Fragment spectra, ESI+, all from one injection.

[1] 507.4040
mz:127.1112 int:1.00 C8H15O+
mz:109.1008 int:0.67 C8H13+
mz:107.0854 int:0.34 C8H11+
mz:439.3563 int:0.34 C30H47O2+
mz:143.1058 int:0.30 C8H15O2+
mz:145.1005 int:0.27 C11H13+
mz:125.0959 int:0.26 C8H13O+
mz:121.1008 int:0.21 C9H13+
mz:421.3466 int:0.20 C30H45O+
mz:119.0851 int:0.19 C9H11+
Interpretation: Likely formula C31H54O5 ([M+H]+, ion C31H55O5+). Estimated probability 0.96. tR 491 s.

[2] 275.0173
mz:275.0173 int:1.00 C13H12BrN2+ precursor
mz:259.9941 int:0.39 C12H9BrN2+•
mz:261.9918 int:0.36
mz:195.0913 int:0.17 C13H11N2+
mz:196.0985 int:0.08 C13H12N2+•
mz:260.9961 int:0.06
mz:181.0753 int:0.04 C12H9N2+
mz:168.0674 int:0.03
Interpretation: Likely formula C13H11BrN2 ([M+H]+, ion C13H12BrN2+). Estimated probability 0.99. tR 364 s.
Candidates for C13H11BrN2 [M+H]+, with the chance of each: 7-bromo-1-ethyl-9H-pyrido[3,4-b]indole, CCc1nccc2c1[nH]c1cc(Br)ccc12, p=20%; CCc1nccc2c1[nH]c1ccc(Br)cc12, p=15%; something else, p=65%

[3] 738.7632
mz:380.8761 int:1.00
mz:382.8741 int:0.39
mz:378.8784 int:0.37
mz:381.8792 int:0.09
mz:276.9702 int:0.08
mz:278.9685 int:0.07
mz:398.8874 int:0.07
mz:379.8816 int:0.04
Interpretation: Unknown. tR 461 s.

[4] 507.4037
mz:207.1736 int:1.00 C14H23O+
mz:189.1628 int:0.34 C14H21+
mz:251.1996 int:0.26 C16H27O2+
mz:121.1007 int:0.21 C9H13+
mz:208.1771 int:0.12
mz:119.0854 int:0.11 C9H11+
mz:225.1838 int:0.10 C14H25O2+
mz:257.2097 int:0.08 C15H29O3+
mz:135.1157 int:0.08 C10H15+
mz:109.1008 int:0.07 C8H13+
Interpretation: Best ion formula, uncertain: C31H55O5+. Estimated probability 0.61. tR 438 s.

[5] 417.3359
mz:417.3355 int:1.00 C27H45O3+ precursor
mz:109.1012 int:0.22 C8H13+
mz:95.0856 int:0.19 C7H11+
mz:399.3245 int:0.15 C27H43O2+
mz:119.0854 int:0.12 C9H11+
mz:107.0857 int:0.12 C8H11+
mz:219.2105 int:0.11 C16H27+
mz:163.1469 int:0.11
mz:81.0703 int:0.11 C6H9+
mz:123.1169 int:0.09 C9H15+
Interpretation: The ion is C27H45O3+. Estimated probability 1.00. tR 566 s.

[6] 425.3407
mz:407.3299 int:1.00 C29H43O+
mz:109.1011 int:0.34 C8H13+
mz:211.1470 int:0.33 C16H19+
mz:408.3333 int:0.32
mz:95.0856 int:0.31 C7H11+
mz:389.3199 int:0.31 C29H41+
mz:157.1005 int:0.30 C12H13+
mz:81.0700 int:0.30 C6H9+
mz:107.0853 int:0.24 C8H11+
mz:137.1321 int:0.23 C10H17+
Interpretation: The ion is C29H45O2+. Likely class: Steroids and steroid derivatives. Estimated probability 1.00. tR 550 s.

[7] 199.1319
mz:181.1217 int:1.00 C11H17O2+
mz:149.0956 int:0.52 C10H13O+
mz:167.1059 int:0.36 C10H15O2+
mz:121.1008 int:0.35 C9H13+
mz:131.0850 int:0.27 C10H11+
mz:79.0544 int:0.21 C6H7+
mz:93.0697 int:0.18 C7H9+
mz:111.0441 int:0.18 C6H7O2+
mz:97.0283 int:0.17 C5H5O2+
mz:121.0644 int:0.14 C8H9O+
Interpretation: The ion is C11H19O3+. Estimated probability 1.00. tR 511 s.

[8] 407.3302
mz:407.3299 int:1.00 C29H43O+ precursor
mz:157.1005 int:0.56 C12H13+
mz:389.3198 int:0.21 C29H41+
mz:156.0318 int:0.13
mz:227.1420 int:0.12 C16H19O+
mz:109.1009 int:0.11 C8H13+
mz:81.0705 int:0.11 C6H9+
mz:95.0855 int:0.10 C7H11+
mz:209.1311 int:0.09
mz:159.1157 int:0.08 C12H15+
Interpretation: Best ion formula, uncertain: C29H43O+. Estimated probability 0.78. tR 549 s.

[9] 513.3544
mz:513.3547 int:1.00 C30H50NaO5+ precursor
mz:217.1188 int:0.05 C12H18NaO2+
mz:277.1771 int:0.03 C15H26NaO3+
mz:109.1018 int:0.02 C8H13+
Interpretation: The ion is C30H50NaO5+. Estimated probability 0.92. tR 537 s.

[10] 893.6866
mz:447.3463 int:1.00 C28H47O4+
mz:429.3355 int:0.31 C28H45O3+
mz:448.3489 int:0.27
mz:411.3253 int:0.22 C28H43O2+
mz:430.3404 int:0.07
mz:231.2094 int:0.05 C17H27+
mz:412.3290 int:0.05
mz:249.2208 int:0.05 C17H29O+
Interpretation: The ion is C56H93O8+. Likely class: Steroids and steroid derivatives. Estimated probability 0.96. tR 550 s.

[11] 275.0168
mz:275.0169 int:1.00 C13H12BrN2+ precursor
mz:259.9935 int:0.40 C12H9BrN2+•
mz:261.9914 int:0.36
mz:195.0909 int:0.17 C13H11N2+
mz:196.0979 int:0.07
mz:260.9966 int:0.05
mz:181.0754 int:0.03 C12H9N2+
mz:168.0680 int:0.02
mz:211.0856 int:0.02
Interpretation: Likely formula C13H11BrN2 ([M+H]+, ion C13H12BrN2+). Likely class: Harmala alkaloids. Estimated probability 0.99. tR 359 s.
Candidates for C13H11BrN2 [M+H]+, with the chance of each: 7-bromo-1-ethyl-9H-pyrido[3,4-b]indole, CCc1nccc2c1[nH]c1cc(Br)ccc12, p=20%; CCc1nccc2c1[nH]c1ccc(Br)cc12, p=15%; something else, p=65%

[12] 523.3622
mz:487.3412 int:1.00 C30H47O5+
mz:469.3305 int:0.38 C30H45O4+
mz:488.3443 int:0.34
mz:123.1166 int:0.28 C9H15+
mz:427.3199 int:0.27 C28H43O3+
mz:109.1011 int:0.23 C8H13+
mz:95.0859 int:0.22 C7H11+
mz:505.3516 int:0.21 C30H49O6+
mz:107.0854 int:0.20 C8H11+
mz:133.1008 int:0.14 C10H13+
Interpretation: The ion is C30H51O7+. Estimated probability 1.00. tR 441 s.

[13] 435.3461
mz:399.3252 int:1.00 C27H43O2+
mz:417.3359 int:0.70 C27H45O3+
mz:237.2208 int:0.32 C16H29O+
mz:400.3288 int:0.30
mz:219.2099 int:0.29 C16H27+
mz:95.0856 int:0.28 C7H11+
mz:418.3394 int:0.22
mz:109.1010 int:0.22 C8H13+
mz:435.3465 int:0.19 C27H47O4+ precursor
mz:381.3142 int:0.17 C27H41O+
Interpretation: The ion is C27H47O4+. Estimated probability 1.00. tR 564 s.

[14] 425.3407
mz:407.3302 int:1.00 C29H43O+
mz:109.1012 int:0.40 C8H13+
mz:211.1472 int:0.39 C16H19+
mz:81.0702 int:0.38 C6H9+
mz:157.1005 int:0.36 C12H13+
mz:95.0856 int:0.32 C7H11+
mz:107.0854 int:0.31 C8H11+
mz:408.3341 int:0.30
mz:389.3203 int:0.28 C29H41+
mz:199.1471 int:0.27 C15H19+
Interpretation: The ion is C29H45O2+. Likely class: Steroids and steroid derivatives. Estimated probability 1.00. tR 554 s.

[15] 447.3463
mz:429.3353 int:1.00 C28H45O3+
mz:411.3249 int:0.70 C28H43O2+
mz:95.0856 int:0.36 C7H11+
mz:107.0855 int:0.32 C8H11+
mz:430.3395 int:0.32
mz:109.1009 int:0.29 C8H13+
mz:123.1166 int:0.25 C9H15+
mz:135.1166 int:0.24 C10H15+
mz:121.1008 int:0.23 C9H13+
mz:249.2202 int:0.23
Interpretation: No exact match. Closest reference: cholestan-6-oxo-3,5-diol (LMST01010126), CC(C)CCCC(C)C1CCC2C3CC(=O)C4(O)CC(O)CCC4(C)C3CCC12C ([M+H-H2O]+ 401.3414), shifted by +46.0055 (+CH2O2). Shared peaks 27, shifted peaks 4. Ion formula C28H47O4+. The scaffold is a hypothesis. tR 545 s.

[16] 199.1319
mz:181.1216 int:1.00 C11H17O2+
mz:149.0956 int:0.53 C10H13O+
mz:167.1061 int:0.36 C10H15O2+
mz:121.1008 int:0.28 C9H13+
mz:131.0853 int:0.24 C10H11+
mz:79.0545 int:0.19 C6H7+
mz:111.0439 int:0.17 C6H7O2+
mz:121.0644 int:0.15 C8H9O+
mz:93.0697 int:0.14 C7H9+
mz:91.0545 int:0.13 C7H7+
Interpretation: The ion is C11H19O3+. Estimated probability 1.00. tR 510 s.

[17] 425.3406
mz:407.3297 int:1.00 C29H43O+
mz:389.3192 int:0.36 C29H41+
mz:408.3332 int:0.31
mz:109.1011 int:0.29 C8H13+
mz:157.1005 int:0.28 C12H13+
mz:137.1320 int:0.28 C10H17+
mz:95.0857 int:0.25 C7H11+
mz:211.1472 int:0.24 C16H19+
mz:81.0703 int:0.24 C6H9+
mz:425.3400 int:0.23 C29H45O2+ precursor
Interpretation: The ion is C29H45O2+. Likely class: Steroids and steroid derivatives. Estimated probability 1.00. tR 547 s.

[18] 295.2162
mz:295.2160 int:1.00 C20H27N2+ precursor
mz:91.0543 int:0.20 C7H7+
mz:148.1118 int:0.15 C10H14N+
mz:117.0694 int:0.14 C9H9+
mz:84.0810 int:0.09 C5H10N+
mz:134.0961 int:0.08 C9H12N+
mz:276.2677 int:0.08
mz:111.0922 int:0.04 C6H11N2+
Interpretation: The ion is C20H27N2+. Estimated probability 1.00. tR 398 s.

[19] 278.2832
mz:278.2832 int:1.00 C19H36N+ precursor
mz:84.0809 int:0.38 C5H10N+
mz:95.0859 int:0.02 C7H11+
mz:81.0699 int:0.02 C6H9+
mz:85.0845 int:0.02
Interpretation: The ion is C19H36N+. Estimated probability 1.00. tR 514 s.
Candidates for C19H35N [M+H]+, with the chance of each: Perhexiline, C1CCC(C(CC2CCCCN2)C2CCCCC2)CC1, p=18%; C=CCCCCCCCC1CCC2CCCCC(C)N12, p=8%; 277D 2,5-Pyrrolidine trans, C=CCCCCCCCC1CCC(CCCCC=C)N1, p=5%; something else, p=69%

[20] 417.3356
mz:417.3355 int:1.00 C27H45O3+ precursor
mz:95.0855 int:0.22 C7H11+
mz:109.1011 int:0.19 C8H13+
mz:399.3249 int:0.18 C27H43O2+
mz:219.2102 int:0.14 C16H27+
mz:119.0849 int:0.13 C9H11+
mz:107.0850 int:0.12 C8H11+
mz:163.1472 int:0.08 C12H19+
mz:93.0707 int:0.07 C7H9+
mz:123.1162 int:0.07 C9H15+
Interpretation: The ion is C27H45O3+. Estimated probability 1.00. tR 568 s.

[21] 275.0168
mz:275.0170 int:1.00 C13H12BrN2+ precursor
mz:259.9934 int:0.39 C12H9BrN2+•
mz:261.9915 int:0.36
mz:195.0910 int:0.14 C13H11N2+
mz:196.0981 int:0.08
mz:260.9962 int:0.05
mz:181.0756 int:0.03 C12H9N2+
mz:168.0670 int:0.02
mz:183.0546 int:0.02
Interpretation: Likely formula C13H11BrN2 ([M+H]+, ion C13H12BrN2+). Estimated probability 0.99. tR 357 s.
Candidates for C13H11BrN2 [M+H]+, with the chance of each: 7-bromo-1-ethyl-9H-pyrido[3,4-b]indole, CCc1nccc2c1[nH]c1cc(Br)ccc12, p=20%; CCc1nccc2c1[nH]c1ccc(Br)cc12, p=15%; something else, p=65%

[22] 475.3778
mz:207.1736 int:1.00 C14H23O+
mz:189.1631 int:0.34 C14H21+
mz:215.1785 int:0.22 C16H23+
mz:251.1992 int:0.17 C16H27O2+
mz:121.1006 int:0.16 C9H13+
mz:423.3619 int:0.15
mz:233.1891 int:0.15 C16H25O+
mz:208.1767 int:0.14
mz:109.1009 int:0.14 C8H13+
mz:135.1162 int:0.13 C10H15+
Interpretation: The ion is C30H51O4+. Likely class: Prenol lipids. Estimated probability 0.99. tR 467 s.

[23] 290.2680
mz:290.2682 int:1.00 C16H36NO3+ precursor
mz:272.2575 int:0.16 C16H34NO2+
mz:254.2472 int:0.08 C16H32NO+
mz:242.2478 int:0.05 C15H32NO+
mz:273.2612 int:0.03
mz:288.2889 int:0.03
Interpretation: Likely formula C16H35NO3 ([M+H]+, ion C16H36NO3+). Estimated probability 0.84. tR 487 s.

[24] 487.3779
mz:249.1837 int:1.00 C16H25O2+
mz:189.1630 int:0.69 C14H21+
mz:205.1580 int:0.57 C14H21O+
mz:121.1009 int:0.57 C9H13+
mz:207.1732 int:0.35 C14H23O+
mz:437.3407 int:0.34 C30H45O2+
mz:119.0852 int:0.33 C9H11+
mz:127.1113 int:0.22 C8H15O+
mz:107.0851 int:0.21 C8H11+
mz:147.1161 int:0.21 C11H15+
Interpretation: The ion is C31H51O4+. Estimated probability 0.97. tR 554 s.

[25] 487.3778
mz:249.1841 int:1.00 C16H25O2+
mz:189.1630 int:0.87 C14H21+
mz:205.1579 int:0.77 C14H21O+
mz:121.1008 int:0.75 C9H13+
mz:119.0852 int:0.50 C9H11+
mz:207.1732 int:0.37 C14H23O+
mz:437.3417 int:0.32 C30H45O2+
mz:109.1011 int:0.31 C8H13+
mz:147.1160 int:0.23 C11H15+
mz:145.1004 int:0.23 C11H13+
Interpretation: The ion is C31H51O4+. Likely class: Prenol lipids. Estimated probability 0.97. tR 552 s.

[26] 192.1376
mz:192.1374 int:1.00 C12H18NO+ precursor
mz:119.0489 int:0.86 C8H7O+
mz:91.0544 int:0.47 C7H7+
mz:120.0523 int:0.08
mz:93.0571 int:0.05
mz:92.0564 int:0.04
Interpretation: The ion is C12H18NO+. Likely class: Benzene and substituted derivatives. Estimated probability 1.00. tR 420 s.

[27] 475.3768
mz:207.1736 int:1.00 C14H23O+
mz:189.1631 int:0.35 C14H21+
mz:135.1161 int:0.22 C10H15+
mz:233.1892 int:0.22 C16H25O+
mz:121.1009 int:0.22 C9H13+
mz:109.1008 int:0.20 C8H13+
mz:119.0851 int:0.20 C9H11+
mz:215.1792 int:0.19 C16H23+
mz:107.0854 int:0.18 C8H11+
mz:133.1003 int:0.18 C10H13+
Interpretation: The ion is C30H51O4+. Estimated probability 0.99. tR 470 s.

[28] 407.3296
mz:407.3302 int:1.00 C29H43O+ precursor
mz:389.3194 int:0.79 C29H41+
mz:157.1005 int:0.49 C12H13+
mz:81.0700 int:0.33 C6H9+
mz:390.3230 int:0.27
mz:95.0857 int:0.20 C7H11+
mz:109.1011 int:0.20 C8H13+
mz:107.0854 int:0.19 C8H11+
mz:211.1469 int:0.18 C16H19+
mz:137.1314 int:0.17 C10H17+
Interpretation: Best ion formula, uncertain: C29H43O+. Estimated probability 0.78. tR 504 s.

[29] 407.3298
mz:407.3301 int:1.00 C29H43O+ precursor
mz:389.3194 int:0.80 C29H41+
mz:157.1006 int:0.55 C12H13+
mz:81.0702 int:0.39 C6H9+
mz:95.0856 int:0.25 C7H11+
mz:390.3231 int:0.25
mz:109.1010 int:0.20 C8H13+
mz:211.1472 int:0.19 C16H19+
mz:107.0856 int:0.19 C8H11+
mz:197.1322 int:0.17 C15H17+
Interpretation: Best ion formula, uncertain: C29H43O+. Estimated probability 0.78. tR 506 s.

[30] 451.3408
mz:415.3199 int:1.00 C27H43O3+
mz:433.3306 int:0.88 C27H45O4+
mz:389.3046 int:0.64 C25H41O3+
mz:397.3095 int:0.59 C27H41O2+
mz:95.0857 int:0.47 C7H11+
mz:385.3095 int:0.40 C26H41O2+
mz:109.1011 int:0.38 C8H13+
mz:367.2987 int:0.35 C26H39O+
mz:131.0851 int:0.31 C10H11+
mz:434.3336 int:0.30
Interpretation: The ion is C27H47O5+. Estimated probability 1.00. tR 501 s.

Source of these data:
Organism or sample type: Lamellodysidea (sponge)
Sample: method: C18 reversed phase, positive ESI, Bruker ImpactII Qq-TOF; setting: Solomon Islands; material: frozen sponge tissue; extract: dichloromethane-methanol (1:1)
Study: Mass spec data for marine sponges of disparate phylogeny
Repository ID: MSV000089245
